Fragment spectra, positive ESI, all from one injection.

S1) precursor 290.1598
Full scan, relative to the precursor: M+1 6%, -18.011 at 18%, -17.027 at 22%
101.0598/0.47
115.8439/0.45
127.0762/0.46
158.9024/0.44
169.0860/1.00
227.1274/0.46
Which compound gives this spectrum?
The ion is C13H24NO6+. (p = 0.95). Elutes at 16.2 min. Energy setting: 30.
Annotated peaks: 227.1274: C12H19O4+ (loss of CH5NO2); 169.0860: C9H13O3+; 101.0598: C5H9O2+

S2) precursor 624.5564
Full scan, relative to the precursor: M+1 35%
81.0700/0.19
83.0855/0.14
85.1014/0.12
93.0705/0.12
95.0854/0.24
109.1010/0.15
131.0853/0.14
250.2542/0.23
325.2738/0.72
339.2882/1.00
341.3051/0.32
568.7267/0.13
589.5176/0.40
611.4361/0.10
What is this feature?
Lipid: DG 17:1_18:1 (C38H70O5, [M+NH4]+). Elutes at 16.2 min. Energy setting: 30.
Annotated peaks: 589.5176: C38H69O4+ (loss of H2O + NH3); 341.3051: C21H41O3+; 339.2882: C21H39O3+; 325.2738: C20H37O3+; 131.0853: C10H11+; 109.1010: C8H13+; 95.0854: C7H11+; 93.0705: C7H9+; 85.1014: C6H13+; 83.0855: C6H11+; 81.0700: C6H9+

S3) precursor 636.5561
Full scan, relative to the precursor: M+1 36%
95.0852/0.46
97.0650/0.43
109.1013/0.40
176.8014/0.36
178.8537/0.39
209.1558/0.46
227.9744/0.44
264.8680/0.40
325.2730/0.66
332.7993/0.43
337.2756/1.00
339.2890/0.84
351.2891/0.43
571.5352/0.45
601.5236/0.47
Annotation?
The ion is C39H74NO5+. (p = 1.00). Elutes at 16.2 min. Energy setting: 30.
Annotated peaks: 351.2891: C22H39O3+; 339.2890: C21H39O3+; 337.2756: C24H35N+•; 325.2730: C20H37O3+; 109.1013: C8H13+; 97.0650: C6H9O+; 95.0852: C7H11+

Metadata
Source: Caenorhabditis elegans
MS platform: Thermo Orbitrap ID-X Tribrid
Material: whole worms (day 1 adults)
Time: day 1 adult
Genotype: wild type
Medium: NGM plates with OP50, 51 mM NaCl
Method: positive mode lipidomics, C18
Sample: sample source: C.Elegans tissue
Data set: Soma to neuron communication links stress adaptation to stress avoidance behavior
